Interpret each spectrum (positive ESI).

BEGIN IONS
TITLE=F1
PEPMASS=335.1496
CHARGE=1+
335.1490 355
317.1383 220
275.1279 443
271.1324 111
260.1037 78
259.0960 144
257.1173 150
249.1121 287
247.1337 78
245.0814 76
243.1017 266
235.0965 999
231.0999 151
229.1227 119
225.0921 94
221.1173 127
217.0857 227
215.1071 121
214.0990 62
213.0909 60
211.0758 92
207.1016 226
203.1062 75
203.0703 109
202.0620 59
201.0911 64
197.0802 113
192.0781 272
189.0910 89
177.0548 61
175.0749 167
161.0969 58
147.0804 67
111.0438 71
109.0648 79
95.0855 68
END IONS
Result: The ion is C18H23O6+. tR 209 s.
Annotated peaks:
- 95.0855 C7H11+
- 109.0648 C7H9O+
- 111.0438 C6H7O2+
- 147.0804 C10H11O+
- 161.0969 C11H13O+
- 175.0749 C11H11O2+
- 177.0548 C10H9O3+
- 189.0910 C12H13O2+
- 192.0781 C11H12O3+•
- 197.0802 C10H13O4+
- 201.0911 C13H13O2+
- 203.0703 C12H11O3+
- 203.1062 C13H15O2+
- 207.1016 C12H15O3+
- 213.0909 C14H13O2+
- 215.1071 C14H15O2+
- 217.0857 C13H13O3+
- 221.1173 C13H17O3+
- 225.0921 C15H13O2+
- 229.1227 C15H17O2+
- 235.0965 C13H15O4+
- 243.1017 C15H15O3+
- 245.0814 C14H13O4+
- 247.1337 C15H19O3+
- 249.1121 C14H17O4+
- 257.1173 C16H17O3+
- 259.0960 C15H15O4+
- 271.1324 C17H19O3+
- 275.1279 C16H19O4+
- 317.1383 C18H21O5+
- 335.1490 precursor

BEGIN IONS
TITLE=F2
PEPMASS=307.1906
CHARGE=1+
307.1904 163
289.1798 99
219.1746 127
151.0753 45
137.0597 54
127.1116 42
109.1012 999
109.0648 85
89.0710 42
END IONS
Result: The ion is C18H27O4+. tR 204 s.
Annotated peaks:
- 109.0648 C7H9O+
- 109.1012 C8H13+
- 127.1116 C8H15O+
- 137.0597 C8H9O2+
- 151.0753 C9H11O2+
- 219.1746 C15H23O+
- 289.1798 C18H25O3+
- 307.1904 precursor

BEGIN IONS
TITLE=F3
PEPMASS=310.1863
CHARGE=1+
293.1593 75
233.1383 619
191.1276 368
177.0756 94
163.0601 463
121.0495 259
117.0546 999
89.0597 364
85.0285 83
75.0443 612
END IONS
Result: Best ion formula, uncertain: C13H28NO7+. tR 210 s.
Annotated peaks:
- 75.0443 C3H7O2+
- 85.0285 C4H5O2+
- 89.0597 C4H9O2+
- 117.0546 C5H9O3+
- 121.0495 C4H9O4+
- 163.0601 C6H11O5+
- 177.0756 C7H13O5+
- 191.1276 C9H19O4+
- 233.1383 C11H21O5+
- 293.1593 C13H25O7+

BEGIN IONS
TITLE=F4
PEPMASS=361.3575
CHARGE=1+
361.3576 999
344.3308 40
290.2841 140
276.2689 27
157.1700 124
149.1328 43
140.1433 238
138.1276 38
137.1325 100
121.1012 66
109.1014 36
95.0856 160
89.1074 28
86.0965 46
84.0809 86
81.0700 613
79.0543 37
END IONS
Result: C24H45N2+; most likely C24H44N2 as [M+H]+. No structure assigned. tR 233 s.
Annotated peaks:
- 79.0543 C6H7+
- 81.0700 C6H9+
- 84.0809 C5H10N+
- 86.0965 C5H12N+
- 89.1074 C4H13N2+
- 95.0856 C7H11+
- 109.1014 C8H13+
- 121.1012 C9H13+
- 137.1325 C10H17+
- 138.1276 C9H16N+
- 140.1433 C9H18N+
- 149.1328 C11H17+
- 157.1700 C9H21N2+
- 276.2689 C19H34N+
- 290.2841 C20H36N+
- 344.3308 C24H42N+
- 361.3576 precursor
Structure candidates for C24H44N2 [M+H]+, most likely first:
- CC(C)=CCCC(C)=CCCC(C)=CCN(CC=C(C)C)CCCCN (in silico): 21%
- none of these: 79%

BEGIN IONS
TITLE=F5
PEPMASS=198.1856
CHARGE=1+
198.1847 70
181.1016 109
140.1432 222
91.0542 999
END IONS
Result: The ion is C12H24NO+. tR 218 s.
Annotated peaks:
- 91.0542 C7H7+
- 140.1432 C9H18N+
- 198.1847 precursor
Structure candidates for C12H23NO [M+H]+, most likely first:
- 1-[1-(aminomethyl)cyclobutyl]-5-methylhexan-2-one, CC(C)CCC(=O)CC1(CN)CCC1: 13%
- 2-(1,3,3-trimethyl-2-oxabicyclo[2.2.2]octan-6-yl)ethanamine, CC1(C)OC2(C)CCC1CC2CCN: 3%
- none of these: 84%

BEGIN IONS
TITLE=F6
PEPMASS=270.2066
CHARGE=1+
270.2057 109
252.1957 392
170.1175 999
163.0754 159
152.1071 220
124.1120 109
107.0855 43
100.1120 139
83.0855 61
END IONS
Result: C15H28NO3+; most likely C15H27NO3 as [M+H]+. No structure assigned. tR 219 s.
Annotated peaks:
- 83.0855 C6H11+
- 100.1120 C6H14N+
- 107.0855 C8H11+
- 124.1120 C8H14N+
- 152.1071 C9H14NO+
- 170.1175 C9H16NO2+
- 252.1957 C15H26NO2+
- 270.2057 precursor

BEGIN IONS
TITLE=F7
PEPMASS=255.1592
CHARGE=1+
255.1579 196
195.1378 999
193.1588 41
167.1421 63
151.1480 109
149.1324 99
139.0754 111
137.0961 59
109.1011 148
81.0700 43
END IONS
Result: C14H23O4+; most likely C14H22O4 as [M+H]+. No structure assigned. tR 239 s.
Annotated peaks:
- 81.0700 C6H9+
- 109.1011 C8H13+
- 137.0961 C9H13O+
- 139.0754 C8H11O2+
- 149.1324 C11H17+
- 151.1480 C11H19+
- 193.1588 C13H21O+
- 195.1378 C12H19O2+
- 255.1579 precursor

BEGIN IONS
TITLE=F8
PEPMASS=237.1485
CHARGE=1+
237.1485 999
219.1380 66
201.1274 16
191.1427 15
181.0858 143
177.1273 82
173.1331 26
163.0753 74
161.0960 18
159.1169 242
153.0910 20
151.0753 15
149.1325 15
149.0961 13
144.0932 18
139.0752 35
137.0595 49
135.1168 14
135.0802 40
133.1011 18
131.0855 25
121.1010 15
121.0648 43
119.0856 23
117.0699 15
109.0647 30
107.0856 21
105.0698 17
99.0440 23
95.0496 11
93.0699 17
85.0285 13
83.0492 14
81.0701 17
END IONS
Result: The ion is C14H21O3+. tR 191 s.
Annotated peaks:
- 81.0701 C6H9+
- 83.0492 C5H7O+
- 85.0285 C4H5O2+
- 93.0699 C7H9+
- 95.0496 C6H7O+
- 99.0440 C5H7O2+
- 105.0698 C8H9+
- 107.0856 C8H11+
- 109.0647 C7H9O+
- 117.0699 C9H9+
- 119.0856 C9H11+
- 121.0648 C8H9O+
- 121.1010 C9H13+
- 131.0855 C10H11+
- 133.1011 C10H13+
- 135.0802 C9H11O+
- 135.1168 C10H15+
- 137.0595 C8H9O2+
- 139.0752 C8H11O2+
- 149.0961 C10H13O+
- 149.1325 C11H17+
- 151.0753 C9H11O2+
- 153.0910 C9H13O2+
- 159.1169 C12H15+
- 161.0960 C11H13O+
- 163.0753 C10H11O2+
- 173.1331 C13H17+
- 177.1273 C12H17O+
- 181.0858 C10H13O3+
- 191.1427 C13H19O+
- 201.1274 C14H17O+
- 219.1380 C14H19O2+
- 237.1485 precursor

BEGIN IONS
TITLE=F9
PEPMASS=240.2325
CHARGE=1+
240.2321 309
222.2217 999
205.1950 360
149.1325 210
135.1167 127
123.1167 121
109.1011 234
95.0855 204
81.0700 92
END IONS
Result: The ion is C15H30NO+. tR 203 s.
Annotated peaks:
- 81.0700 C6H9+
- 95.0855 C7H11+
- 109.1011 C8H13+
- 123.1167 C9H15+
- 205.1950 C15H25+
- 222.2217 C15H28N+
- 240.2321 precursor

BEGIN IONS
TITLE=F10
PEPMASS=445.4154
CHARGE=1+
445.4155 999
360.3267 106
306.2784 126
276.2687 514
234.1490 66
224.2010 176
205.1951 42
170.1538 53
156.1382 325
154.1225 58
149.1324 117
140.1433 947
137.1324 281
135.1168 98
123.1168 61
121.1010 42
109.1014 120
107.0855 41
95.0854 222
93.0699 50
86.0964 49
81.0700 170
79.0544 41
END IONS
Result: C29H53N2O+; most likely C29H52N2O as [M+H]+. No structure assigned. tR 230 s.
Annotated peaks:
- 79.0544 C6H7+
- 81.0700 C6H9+
- 86.0964 C5H12N+
- 93.0699 C7H9+
- 95.0854 C7H11+
- 107.0855 C8H11+
- 109.1014 C8H13+
- 121.1010 C9H13+
- 123.1168 C9H15+
- 135.1168 C10H15+
- 137.1324 C10H17+
- 140.1433 C9H18N+
- 149.1324 C11H17+
- 154.1225 C9H16NO+
- 156.1382 C9H18NO+
- 170.1538 C10H20NO+
- 205.1951 C15H25+
- 224.2010 C14H26NO+
- 276.2687 C19H34N+
- 306.2784 C20H36NO+
- 360.3267 C24H42NO+
- 445.4155 precursor

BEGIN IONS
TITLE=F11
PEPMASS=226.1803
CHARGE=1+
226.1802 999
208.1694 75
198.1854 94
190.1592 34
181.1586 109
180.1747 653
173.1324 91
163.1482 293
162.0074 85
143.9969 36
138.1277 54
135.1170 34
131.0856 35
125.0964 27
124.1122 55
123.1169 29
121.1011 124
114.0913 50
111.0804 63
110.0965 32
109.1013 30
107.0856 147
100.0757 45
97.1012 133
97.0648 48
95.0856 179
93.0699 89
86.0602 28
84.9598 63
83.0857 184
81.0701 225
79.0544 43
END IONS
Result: Level 3: related to the [M+H-H2O]+ ion of Brassylic acid, O=C(O)CCCCCCCCCCCC(=O)O, with +HN -O (-0.9840 Da). Ion formula C13H24NO2+. The link is tentative. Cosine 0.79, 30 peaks. tR 216 s.
Annotated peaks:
- 79.0544 C6H7+
- 81.0701 C6H9+
- 83.0857 C6H11+
- 93.0699 C7H9+
- 95.0856 C7H11+
- 97.0648 C6H9O+
- 97.1012 C7H13+
- 100.0757 C5H10NO+
- 107.0856 C8H11+
- 109.1013 C8H13+
- 110.0965 C7H12N+
- 111.0804 C7H11O+
- 114.0913 C6H12NO+
- 121.1011 C9H13+
- 123.1169 C9H15+
- 124.1122 C8H14N+
- 125.0964 C8H13O+
- 131.0856 C10H11+
- 135.1170 C10H15+
- 138.1277 C9H16N+
- 163.1482 C12H19+
- 173.1324 C13H17+
- 180.1747 C12H22N+
- 181.1586 C12H21O+
- 190.1592 C13H20N+
- 208.1694 C13H22NO+
- 226.1802 precursor

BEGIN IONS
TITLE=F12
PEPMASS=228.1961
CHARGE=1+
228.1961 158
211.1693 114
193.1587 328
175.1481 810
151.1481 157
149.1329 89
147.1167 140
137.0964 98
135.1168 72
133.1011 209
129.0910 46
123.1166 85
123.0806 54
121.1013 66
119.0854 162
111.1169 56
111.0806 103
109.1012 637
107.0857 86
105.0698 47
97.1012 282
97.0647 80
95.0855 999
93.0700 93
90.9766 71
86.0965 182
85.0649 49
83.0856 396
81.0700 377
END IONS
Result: The ion is C13H26NO2+. tR 231 s.
Annotated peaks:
- 81.0700 C6H9+
- 83.0856 C6H11+
- 85.0649 C5H9O+
- 86.0965 C5H12N+
- 93.0700 C7H9+
- 95.0855 C7H11+
- 97.0647 C6H9O+
- 97.1012 C7H13+
- 105.0698 C8H9+
- 107.0857 C8H11+
- 109.1012 C8H13+
- 111.0806 C7H11O+
- 111.1169 C8H15+
- 119.0854 C9H11+
- 121.1013 C9H13+
- 123.0806 C8H11O+
- 123.1166 C9H15+
- 129.0910 C7H13O2+
- 133.1011 C10H13+
- 135.1168 C10H15+
- 147.1167 C11H15+
- 149.1329 C11H17+
- 151.1481 C11H19+
- 175.1481 C13H19+
- 193.1587 C13H21O+
- 211.1693 C13H23O2+
- 228.1961 precursor

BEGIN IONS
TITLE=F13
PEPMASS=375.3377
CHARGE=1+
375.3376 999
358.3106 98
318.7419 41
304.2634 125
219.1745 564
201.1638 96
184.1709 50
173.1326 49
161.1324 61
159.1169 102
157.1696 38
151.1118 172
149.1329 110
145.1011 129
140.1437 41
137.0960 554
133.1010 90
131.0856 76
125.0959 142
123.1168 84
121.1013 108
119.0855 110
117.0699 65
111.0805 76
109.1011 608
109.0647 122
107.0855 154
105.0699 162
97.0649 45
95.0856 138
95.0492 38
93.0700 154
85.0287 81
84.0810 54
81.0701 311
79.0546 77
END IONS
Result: C24H43N2O+; most likely C24H42N2O as [M+H]+. No structure assigned. tR 208 s.
Annotated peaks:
- 79.0546 C6H7+
- 81.0701 C6H9+
- 84.0810 C5H10N+
- 93.0700 C7H9+
- 95.0492 C6H7O+
- 95.0856 C7H11+
- 97.0649 C6H9O+
- 105.0699 C8H9+
- 107.0855 C8H11+
- 109.0647 C7H9O+
- 109.1011 C8H13+
- 111.0805 C7H11O+
- 117.0699 C9H9+
- 119.0855 C9H11+
- 121.1013 C9H13+
- 123.1168 C9H15+
- 125.0959 C8H13O+
- 131.0856 C10H11+
- 133.1010 C10H13+
- 137.0960 C9H13O+
- 140.1437 C9H18N+
- 145.1011 C11H13+
- 149.1329 C11H17+
- 151.1118 C10H15O+
- 157.1696 C9H21N2+
- 159.1169 C12H15+
- 161.1324 C12H17+
- 173.1326 C13H17+
- 201.1638 C15H21+
- 219.1745 C15H23O+
- 304.2634 C20H34NO+
- 358.3106 C24H40NO+
- 375.3376 precursor

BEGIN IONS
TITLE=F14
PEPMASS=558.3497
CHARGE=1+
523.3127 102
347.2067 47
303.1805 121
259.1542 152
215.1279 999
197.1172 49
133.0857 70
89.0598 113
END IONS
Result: C25H52NO12+; most likely C25H48O12 as [M+NH4]+. No structure assigned. tR 202 s.
Annotated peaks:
- 89.0598 C4H9O2+
- 133.0857 C6H13O3+
- 197.1172 C11H17O3+
- 215.1279 C11H19O4+
- 259.1542 C13H23O5+
- 303.1805 C15H27O6+
- 523.3127 C25H47O11+
Structure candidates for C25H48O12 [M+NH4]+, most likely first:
- O=C(O)CCCCCCCC(=O)OCCOCCOCCOCCOCCOCCOCCOCCO (in silico): 13%
- O=C(CCCCCCCC(=O)OCCOCCOCCOCCO)OCCOCCOCCOCCO (in silico): 9%
- none of these: 78%

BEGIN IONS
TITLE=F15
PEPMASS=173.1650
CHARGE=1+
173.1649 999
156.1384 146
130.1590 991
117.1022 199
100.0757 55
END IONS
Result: C9H21N2O+; most likely C9H20N2O as [M+H]+. No structure assigned. Class: Organic carbonic acids and derivatives. tR 213 s.
Annotated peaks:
- 100.0757 C5H10NO+
- 117.1022 C5H13N2O+
- 130.1590 C8H20N+
- 156.1384 C9H18NO+
- 173.1649 precursor
Structure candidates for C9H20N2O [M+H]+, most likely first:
- 1,1-dibutylurea, CCCCN(CCCC)C(N)=O: 46%
- none of these: 54%

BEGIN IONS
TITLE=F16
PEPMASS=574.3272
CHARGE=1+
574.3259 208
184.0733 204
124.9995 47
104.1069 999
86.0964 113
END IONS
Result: The ion is C26H54ClNO8P+. Class: Glycerophospholipids. tR 228 s.
Annotated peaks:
- 86.0964 C5H12N+
- 104.1069 C5H14NO+
- 574.3259 precursor
Structure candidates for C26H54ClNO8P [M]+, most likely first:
- CCCCCCCCC(O)C(Cl)CCCCCCCC(=O)OC(CO)CO[P+]([O-])(O)OCC[N+](C)(C)C: 14%
- none of these: 86%

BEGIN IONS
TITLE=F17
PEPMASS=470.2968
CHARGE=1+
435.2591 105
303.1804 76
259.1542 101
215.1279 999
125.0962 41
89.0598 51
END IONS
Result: C21H44NO10+; most likely C21H40O10 as [M+NH4]+. No structure assigned. tR 198 s.
Annotated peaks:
- 89.0598 C4H9O2+
- 125.0962 C8H13O+
- 215.1279 C11H19O4+
- 435.2591 C21H39O9+
Structure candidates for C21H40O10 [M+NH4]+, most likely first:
- O=C(O)CCCCCCCC(=O)OCCOCCOCCOCCOCCOCCO (in silico): 21%
- none of these: 79%

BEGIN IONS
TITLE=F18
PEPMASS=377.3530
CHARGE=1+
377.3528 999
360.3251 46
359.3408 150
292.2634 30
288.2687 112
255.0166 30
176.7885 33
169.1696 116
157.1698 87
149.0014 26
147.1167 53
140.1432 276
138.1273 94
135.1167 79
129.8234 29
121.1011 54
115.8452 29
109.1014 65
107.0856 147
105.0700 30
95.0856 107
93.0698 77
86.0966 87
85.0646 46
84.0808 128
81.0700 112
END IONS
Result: C24H45N2O+; most likely C24H44N2O as [M+H]+. No structure assigned. tR 192 s.
Annotated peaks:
- 81.0700 C6H9+
- 84.0808 C5H10N+
- 85.0646 C5H9O+
- 86.0966 C5H12N+
- 93.0698 C7H9+
- 95.0856 C7H11+
- 105.0700 C8H9+
- 107.0856 C8H11+
- 109.1014 C8H13+
- 121.1011 C9H13+
- 135.1167 C10H15+
- 138.1273 C9H16N+
- 140.1432 C9H18N+
- 147.1167 C11H15+
- 157.1698 C9H21N2+
- 169.1696 C10H21N2+
- 288.2687 C20H34N+
- 292.2634 C19H34NO+
- 359.3408 C24H43N2+
- 360.3251 C24H42NO+
- 377.3528 precursor

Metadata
Sample origin: Tunicata
Instrument: Q Exactive
Preparation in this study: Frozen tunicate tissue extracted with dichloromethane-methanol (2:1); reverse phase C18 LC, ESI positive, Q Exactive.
Material: tunicate tissue
Strain: Didemnum sp - Yellow
Extract: dichloromethane-methanol (2:1)
Method: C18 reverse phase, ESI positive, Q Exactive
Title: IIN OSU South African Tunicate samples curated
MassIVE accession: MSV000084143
